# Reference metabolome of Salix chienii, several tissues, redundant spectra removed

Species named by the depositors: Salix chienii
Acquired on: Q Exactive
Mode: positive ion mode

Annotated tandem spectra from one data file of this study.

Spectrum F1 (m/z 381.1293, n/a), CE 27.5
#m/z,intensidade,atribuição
74.0608,0.063,C3H8NO+
81.0704,0.074,C6H9+
85.0290,0.087,C4H5O2+
91.0547,0.152,C7H7+
93.0704,0.073,C7H9+
119.0858,0.071,C9H11+
163.0869,0.248,C9H11N2O+
187.0868,0.116,C11H11N2O+
191.0818,0.259,C10H11N2O2+
205.0976,0.096,C11H13N2O2+
211.0866,0.185,C13H11N2O+
215.0815,0.266,C12H11N2O2+
219.0765,0.073,C11H11N2O3+
219.0994,0.109,
229.0612,0.076,C12H9N2O3+
233.0923,0.395,C12H13N2O3+
239.0818,0.410,C14H11N2O2+
243.0765,0.094,C13H11N2O3+
244.0839,0.174,C13H12N2O3+•
245.0919,0.065,C13H13N2O3+
251.1028,0.063,C12H15N2O4+
257.0922,1.000,C14H13N2O3+
261.0877,0.145,C13H13N2O4+
279.0970,0.063,C13H15N2O5+
285.0867,0.063,C15H13N2O4+
293.1134,0.078,C14H17N2O5+
303.0980,0.604,C15H15N2O5+
307.0924,0.096,C14H15N2O6+
317.1767,0.112,
321.1086,0.154,C15H17N2O6+
331.0926,0.121,C16H15N2O6+
339.1192,0.261,C15H19N2O7+
345.1675,0.065,
349.1028,0.486,C16H17N2O7+
363.1186,0.100,C17H19N2O7+
364.1024,0.152,C17H18NO8+
Which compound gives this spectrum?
The ion is C17H21N2O8+. Estimated probability 0.98.

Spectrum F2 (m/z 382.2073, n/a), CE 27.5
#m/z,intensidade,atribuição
55.0187,0.051,C3H3O+
55.0550,0.058,C4H7+
60.0453,0.091,
67.0552,0.057,C5H7+
69.0342,0.080,C4H5O+
69.0707,0.095,C5H9+
71.0499,0.134,C4H7O+
73.0291,0.051,C3H5O2+
79.0551,0.097,C6H7+
81.0342,0.054,C5H5O+
81.0705,0.101,C6H9+
83.0498,0.064,C5H7O+
85.0290,0.199,C4H5O2+
85.0655,0.049,C5H9O+
87.0447,0.097,C4H7O2+
91.0396,0.046,C3H7O3+
91.0548,0.043,C7H7+
93.0704,0.119,C7H9+
95.0860,0.074,C7H11+
97.0289,0.105,C5H5O2+
97.0653,0.141,C6H9O+
98.9759,0.047,
107.0860,0.284,C8H11+
113.0601,0.328,C6H9O2+
115.0394,0.042,C5H7O3+
121.1014,0.257,C9H13+
125.0599,0.113,C7H9O2+
125.0963,0.312,C8H13O+
127.0395,0.097,C6H7O3+
131.0855,0.082,C10H11+
139.1118,0.168,C9H15O+
145.0496,0.063,C6H9O4+
149.0962,0.166,C10H13O+
167.1068,0.489,C10H15O2+
185.1173,0.863,C10H17O3+
203.1279,1.000,C10H19O4+
Best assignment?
Ion C16H32NO9+, likely [M+NH4]+ of C16H28O9; structure open. Estimated probability 0.98.

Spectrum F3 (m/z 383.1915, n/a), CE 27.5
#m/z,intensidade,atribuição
57.0708,1.000,C4H9+
69.0344,0.206,C4H5O+
71.0500,0.056,C4H7O+
81.0342,0.130,C5H5O+
83.0498,0.073,C5H7O+
85.0291,0.446,C4H5O2+
85.0655,0.266,C5H9O+
97.0290,0.130,C5H5O2+
101.0602,0.160,C5H9O2+
103.0759,0.197,C5H11O2+
109.0289,0.113,C6H5O2+
127.0393,0.306,C6H7O3+
145.0498,0.095,C6H9O4+
229.1073,0.191,
247.1178,0.631,C11H19O6+
347.1716,0.055,C16H27O8+
What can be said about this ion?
Ion C16H31O10+, likely [M+H]+ of C16H30O10; structure open. Estimated probability 0.99.

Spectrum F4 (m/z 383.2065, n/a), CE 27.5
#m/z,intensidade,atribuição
67.0551,0.223,C5H7+
79.0548,0.200,C6H7+
81.0706,0.417,C6H9+
91.0548,0.424,C7H7+
93.0704,0.488,C7H9+
95.0860,0.265,C7H11+
105.0704,0.476,C8H9+
107.0860,0.535,C8H11+
109.1016,0.664,C8H13+
119.0858,0.529,C9H11+
121.0287,0.306,C7H5O2+
121.1017,0.188,C9H13+
131.0857,0.276,C10H11+
135.0806,0.365,C9H11O+
145.1016,0.265,C11H13+
147.1172,0.188,C11H15+
149.0963,0.223,C10H13O+
153.0911,0.541,C9H13O2+
165.0912,0.676,C10H13O2+
215.1440,0.229,C15H19O+
221.1156,0.265,
237.1640,0.288,C18H21+
239.1797,0.547,C18H23+
255.1743,0.488,C18H23O+
261.1491,0.424,C16H21O3+
265.1596,0.229,C19H21O+
283.1695,0.818,C19H23O2+
301.1798,0.676,C19H25O3+
311.1647,0.488,C20H23O3+
319.1904,0.682,C19H27O4+
325.1258,0.682,
329.1744,0.529,C20H25O4+
337.2010,0.506,C19H29O5+
347.1852,0.988,C20H27O5+
365.1961,1.000,C20H29O6+
383.2047,0.270,C20H31O7+ precursor
What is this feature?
The ion is C20H31O7+. Estimated probability 0.99.

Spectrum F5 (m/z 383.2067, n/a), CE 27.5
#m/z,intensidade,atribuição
53.0394,0.102,C4H5+
55.0552,0.408,C4H7+
57.0343,0.098,C3H5O+
61.0293,0.126,C2H5O2+
67.0551,0.178,C5H7+
69.0343,0.555,C4H5O+
69.0707,0.116,C5H9+
79.0549,0.142,C6H7+
81.0342,0.216,C5H5O+
81.0706,0.340,C6H9+
83.0499,0.237,C5H7O+
85.0291,0.678,C4H5O2+
91.0547,0.244,C7H7+
93.0705,0.217,C7H9+
95.0496,0.166,C6H7O+
95.0861,0.140,C7H11+
97.0290,0.270,C5H5O2+
105.0703,0.291,C8H9+
107.0860,0.189,C8H11+
109.0290,0.133,C6H5O2+
109.0653,0.150,C7H9O+
119.0859,0.525,C9H11+
121.1015,0.293,C9H13+
127.0394,0.203,C6H7O3+
133.1014,0.654,C10H13+
145.0495,0.108,C6H9O4+
145.1011,0.138,C11H13+
147.0805,0.575,C10H11O+
159.1170,0.113,C12H15+
161.0964,0.156,C11H13O+
161.1326,0.883,C12H17+
165.0917,0.179,C10H13O2+
175.1484,0.335,C13H19+
185.1329,0.115,C14H17+
203.1432,1.000,C14H19O+
221.1537,0.886,C14H21O2+
Best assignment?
Ion C20H31O7+, likely [M+H]+ of C20H30O7; structure open. Estimated probability 0.93.
Candidates for C20H30O7 [M+H]+, with the chance of each: CC1(C)CC2C3=CC(=O)CC3(C)C(OC3OC(CO)C(O)C(O)C3O)C2C1 (0.26); C=C(C)C1C=C2C(=CC(OC3OC(CO)C(O)C(O)C3O)C(O)C2C)CC1 (0.14); not listed (0.60)

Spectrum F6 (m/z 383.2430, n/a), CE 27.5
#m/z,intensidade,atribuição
55.0551,0.307,C4H7+
67.0550,0.365,C5H7+
69.0344,0.609,C4H5O+
71.0499,0.795,C4H7O+
79.0550,0.410,C6H7+
81.0342,0.283,C5H5O+
81.0706,1.000,C6H9+
85.0290,0.727,C4H5O2+
91.0548,0.597,C7H7+
93.0705,0.855,C7H9+
95.0497,0.327,C6H7O+
95.0862,0.692,C7H11+
97.0290,0.350,C5H5O2+
105.0703,0.988,C8H9+
107.0860,0.841,C8H11+
109.1016,0.872,C8H13+
119.0859,0.962,C9H11+
121.1014,0.699,C9H13+
125.0964,0.288,C8H13O+
127.1119,0.486,C8H15O+
131.0855,0.426,C10H11+
133.1014,0.846,C10H13+
135.1170,0.637,C10H15+
143.0853,0.304,C11H11+
145.1012,0.570,C11H13+
147.1169,0.712,C11H15+
157.1014,0.427,C12H13+
159.1170,0.827,C12H15+
161.1324,0.298,C12H17+
171.1164,0.292,C13H15+
189.1642,0.330,C14H21+
203.1797,0.280,C15H23+
245.1904,0.283,C17H25O+
329.2106,0.285,C21H29O3+
365.2321,0.323,C21H33O5+
383.2443,0.521,C21H35O6+ precursor
Annotation?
The ion is C21H35O6+. Likely class: Prenol lipids. Estimated probability 0.99.

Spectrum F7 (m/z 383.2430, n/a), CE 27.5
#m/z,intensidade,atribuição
55.0551,0.307,C4H7+
67.0550,0.365,C5H7+
69.0344,0.609,C4H5O+
71.0499,0.795,C4H7O+
79.0550,0.410,C6H7+
81.0342,0.283,C5H5O+
81.0706,1.000,C6H9+
85.0290,0.727,C4H5O2+
91.0548,0.597,C7H7+
93.0705,0.855,C7H9+
95.0497,0.327,C6H7O+
95.0862,0.692,C7H11+
97.0290,0.350,C5H5O2+
105.0703,0.988,C8H9+
107.0860,0.841,C8H11+
109.1016,0.872,C8H13+
119.0859,0.962,C9H11+
121.1014,0.699,C9H13+
125.0964,0.288,C8H13O+
127.1119,0.486,C8H15O+
131.0855,0.426,C10H11+
133.1014,0.846,C10H13+
135.1170,0.637,C10H15+
143.0853,0.304,C11H11+
145.1012,0.570,C11H13+
147.1169,0.712,C11H15+
157.1014,0.427,C12H13+
159.1170,0.827,C12H15+
161.1324,0.298,C12H17+
171.1164,0.292,C13H15+
189.1642,0.330,C14H21+
203.1797,0.280,C15H23+
245.1904,0.283,C17H25O+
329.2106,0.285,C21H29O3+
365.2321,0.323,C21H33O5+
383.2443,0.521,C21H35O6+ precursor
Annotation?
The ion is C21H35O6+. Likely class: Prenol lipids. Estimated probability 0.99.

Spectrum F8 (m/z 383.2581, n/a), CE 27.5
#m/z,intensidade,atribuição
55.0551,0.169,C4H7+
67.0551,0.455,C5H7+
69.0342,0.181,C4H5O+
79.0549,0.330,C6H7+
81.0706,0.452,C6H9+
91.0548,0.478,C7H7+
93.0705,0.876,C7H9+
95.0497,0.272,C6H7O+
95.0862,0.508,C7H11+
97.0655,0.168,C6H9O+
105.0704,0.728,C8H9+
107.0860,0.557,C8H11+
109.0653,0.241,C7H9O+
109.1016,0.393,C8H13+
119.0859,0.576,C9H11+
121.0651,0.154,C8H9O+
121.1014,0.499,C9H13+
123.0807,0.314,C8H11O+
131.0860,0.281,C10H11+
133.1014,0.284,C10H13+
135.0808,0.290,C9H11O+
143.0855,0.281,C11H11+
145.1014,0.467,C11H13+
147.0806,0.182,C10H11O+
147.1171,0.177,C11H15+
149.0963,0.249,C10H13O+
151.0754,0.352,C9H11O2+
157.1015,0.377,C12H13+
159.1170,0.227,C12H15+
161.0963,0.220,C11H13O+
165.0911,0.361,C10H13O2+
175.1120,0.183,C12H15O+
185.1325,0.167,C14H17+
203.1430,0.253,C14H19O+
221.1537,0.697,C14H21O2+
383.2573,1.000,C25H35O3+ precursor
Annotation?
Ion C25H35O3+, likely [M+H]+ of C25H34O3; structure open. Likely class: Prenol lipids. Estimated probability 0.74.
Candidates for C25H34O3 [M+H]+, with the chance of each: 5,6-epoxy-3-hydroxy-5,6-dihydro-12'-apo-beta-caroten-12'-al, CC(C=O)=CC=CC=C(C)C=CC=C(C)C=CC12OC1(C)CC(O)CC2(C)C (0.25); CC(C=O)=CC=CC=C(C)C=CC=C(C)C=C=C1C(C)(C)CC(O)CC1(C)O (0.04); CC(C=CC=C(C)C=CC1=C(C)C(=O)C(O)CC1(C)C)=CC=CC=C(C)CO (in silico) (0.03); not listed (0.68)

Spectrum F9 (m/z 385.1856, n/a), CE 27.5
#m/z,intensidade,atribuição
69.0343,0.073,C4H5O+
85.0291,0.427,C4H5O2+
93.0704,0.079,C7H9+
97.0289,0.054,C5H5O2+
99.0445,0.049,C5H7O2+
105.0704,0.058,C8H9+
107.0859,0.145,C8H11+
119.0858,0.114,C9H11+
121.1014,0.193,C9H13+
145.1019,0.048,C11H13+
163.1118,0.098,C11H15O+
181.1226,0.043,C11H17O2+
205.1224,1.000,C13H17O2+
223.1330,0.392,C13H19O3+
385.1852,0.108,C19H29O8+ precursor
Annotation?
Ion C19H29O8+, likely [M+H]+ of C19H28O8; structure open. Estimated probability 0.87.

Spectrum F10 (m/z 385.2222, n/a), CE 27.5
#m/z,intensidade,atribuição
55.0551,0.050,C4H7+
67.0551,0.067,C5H7+
69.0343,0.076,C4H5O+
69.0706,0.041,C5H9+
79.0549,0.048,C6H7+
81.0342,0.091,C5H5O+
81.0706,0.070,C6H9+
85.0291,0.072,C4H5O2+
85.0655,0.111,C5H9O+
93.0705,0.108,C7H9+
95.0860,0.098,C7H11+
105.0339,0.041,
105.0704,0.065,C8H9+
107.0861,0.053,C8H11+
109.0651,0.042,C7H9O+
109.1015,0.090,C8H13+
119.0855,0.043,C9H11+
121.0651,0.051,C8H9O+
121.1016,0.125,C9H13+
123.0443,0.050,
139.0753,0.047,
149.0968,0.055,C10H13O+
153.0184,0.045,
165.1278,0.087,C11H17O+
223.1694,1.000,C14H23O2+
Best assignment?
Level 3: related to the [M+H]+ ion of Megastigm-5-en-4-one 9-glucoside, CC1=C(CCC(C)OC2OC(CO)C(O)C(O)C2O)C(C)(C)CCC1=O, with +C (+12.0000 Da). Ion C20H33O7+, neutral C20H32O7. The formula is firmer than the structure.

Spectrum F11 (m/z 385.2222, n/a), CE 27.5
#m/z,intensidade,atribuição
55.0551,0.050,C4H7+
67.0551,0.067,C5H7+
69.0343,0.076,C4H5O+
69.0706,0.041,C5H9+
79.0549,0.048,C6H7+
81.0342,0.091,C5H5O+
81.0706,0.070,C6H9+
85.0291,0.072,C4H5O2+
85.0655,0.111,C5H9O+
93.0705,0.108,C7H9+
95.0860,0.098,C7H11+
105.0339,0.041,
105.0704,0.065,C8H9+
107.0861,0.053,C8H11+
109.0651,0.042,C7H9O+
109.1015,0.090,C8H13+
119.0855,0.043,C9H11+
121.0651,0.051,C8H9O+
121.1016,0.125,C9H13+
123.0443,0.050,
139.0753,0.047,
149.0968,0.055,C10H13O+
153.0184,0.045,
165.1278,0.087,C11H17O+
223.1694,1.000,C14H23O2+
What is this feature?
Level 3: related to the [M+H]+ ion of Megastigm-5-en-4-one 9-glucoside, CC1=C(CCC(C)OC2OC(CO)C(O)C(O)C2O)C(C)(C)CCC1=O, with +C (+12.0000 Da). Ion C20H33O7+, neutral C20H32O7. The scaffold is a hypothesis.

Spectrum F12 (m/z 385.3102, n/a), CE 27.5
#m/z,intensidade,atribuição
55.0551,0.090,C4H7+
67.0551,0.115,C5H7+
69.0707,0.141,C5H9+
79.0550,0.119,C6H7+
81.0707,0.255,C6H9+
83.0862,0.059,C6H11+
91.0549,0.108,C7H7+
93.0704,0.288,C7H9+
95.0861,0.555,C7H11+
105.0703,0.260,C8H9+
107.0860,0.584,C8H11+
109.1016,0.436,C8H13+
119.0860,0.256,C9H11+
121.1014,1.000,C9H13+
123.1169,0.097,C9H15+
133.1012,0.324,C10H13+
135.1169,0.644,C10H15+
137.1322,0.054,C10H17+
147.1169,0.226,C11H15+
149.1326,0.140,C11H17+
159.1172,0.081,C12H15+
161.1326,0.160,C12H17+
163.1482,0.113,C12H19+
167.1070,0.058,C10H15O2+
175.1484,0.086,C13H19+
177.1276,0.065,C12H17O+
177.1641,0.057,C13H21+
181.1226,0.112,C11H17O2+
189.1636,0.118,C14H21+
191.1795,0.689,C14H23+
193.1221,0.088,C12H17O2+
195.1378,0.159,C12H19O2+
203.1795,0.248,C15H23+
205.1955,0.068,C15H25+
217.1955,0.167,C16H25+
385.3098,0.569,C26H41O2+ precursor
Which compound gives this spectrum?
The ion is C26H41O2+. Likely class: Steroids and steroid derivatives. Estimated probability 1.00.

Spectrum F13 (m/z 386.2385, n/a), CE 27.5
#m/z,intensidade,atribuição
55.0551,0.065,C4H7+
57.0708,0.122,C4H9+
85.0291,0.128,C4H5O2+
89.0603,0.632,C4H9O2+
101.0965,0.108,C6H13O+
133.0861,0.178,C6H13O3+
145.1223,0.106,C8H17O2+
151.0966,0.226,C6H15O4+
165.0912,0.048,C10H13O2+
207.1591,1.000,C10H23O4+
What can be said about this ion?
Ion C16H36NO9+, likely [M+NH4]+ of C16H32O9; structure open. Likely class: Organooxygen compounds. Estimated probability 1.00.
Candidates for C16H32O9 [M+NH4]+, with the chance of each: CCCCOCCOCCOCCOC1OC(CO)C(O)C(O)C1O (in silico) (0.22); not listed (0.78)

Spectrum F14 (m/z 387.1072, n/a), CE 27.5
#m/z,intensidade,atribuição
53.0396,0.065,C4H5+
69.0343,0.076,C4H5O+
95.0498,0.063,C6H7O+
105.0340,1.000,C7H5O+
121.0287,0.118,C7H5O2+
135.0443,0.213,C8H7O2+
137.0599,0.076,C8H9O2+
139.0392,0.065,C7H7O3+
163.0391,0.161,C9H7O3+
What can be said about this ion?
Ion C20H19O8+, likely [M+H]+ of C20H18O8; structure open. Estimated probability 0.84.
Candidates for C20H18O8 [M+H]+, with the chance of each: O=C(OC1COC2C(OC(=O)c3ccccc3O)COC12)c1ccccc1O (0.06); O=C(OC1COC2C(OC(=O)c3ccc(O)cc3)COC12)c1ccc(O)cc1 (0.06); O=C(O)c1ccc(OC2COC3C(Oc4ccc(C(=O)O)cc4)COC23)cc1 (0.05); not listed (0.83)

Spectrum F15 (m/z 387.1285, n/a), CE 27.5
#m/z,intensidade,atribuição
123.0443,0.043,C7H7O2+
167.0704,1.000,C9H11O3+
Best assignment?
The ion is C17H23O10+. Estimated probability 0.98.

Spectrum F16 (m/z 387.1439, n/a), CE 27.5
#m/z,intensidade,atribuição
97.0653,0.055,C6H9O+
122.0366,0.083,
137.0599,1.000,C8H9O2+
139.0392,0.144,C7H7O3+
151.0392,0.083,C8H7O3+
167.0706,0.092,C9H11O3+
181.0497,0.171,C9H9O4+
191.0704,0.074,C11H11O3+
219.1017,0.067,C13H15O3+
357.1335,0.132,C20H21O6+
387.1440,0.330,C21H23O7+ precursor
Identity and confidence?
The ion is C21H23O7+. Estimated probability 1.00.

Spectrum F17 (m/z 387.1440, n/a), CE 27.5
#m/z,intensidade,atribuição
97.0654,0.283,C6H9O+
122.0365,0.079,
123.0443,0.056,C7H7O2+
131.0495,0.044,C9H7O+
137.0598,1.000,C8H9O2+
139.0391,0.401,C7H7O3+
151.0393,0.109,C8H7O3+
167.0706,0.099,C9H11O3+
181.0496,0.197,C9H9O4+
191.0702,0.117,C11H11O3+
219.1017,0.074,C13H15O3+
357.1332,0.121,C20H21O6+
387.1441,0.342,C21H23O7+ precursor
What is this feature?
The ion is C21H23O7+. Estimated probability 1.00.

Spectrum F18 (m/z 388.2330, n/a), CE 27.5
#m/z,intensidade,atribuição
69.0344,0.357,C4H5O+
85.0290,0.058,C4H5O2+
95.0862,0.062,C7H11+
107.0860,0.113,C8H11+
121.1013,0.075,C9H13+
123.1172,0.053,C9H15+
125.0964,0.176,C8H13O+
131.0857,0.044,C10H11+
133.1016,0.047,C10H13+
135.0807,0.088,C9H11O+
135.1169,0.046,C10H15+
139.0390,0.056,C7H7O3+
149.0963,0.056,C10H13O+
153.0910,0.072,C9H13O2+
163.1481,0.043,C12H19+
173.1326,0.173,C13H17+
191.1432,0.623,C13H19O+
209.1538,1.000,C13H21O2+
Identity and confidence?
Ion C19H34NO7+, likely [M+NH4]+ of C19H30O7; structure open. Estimated probability 0.99.
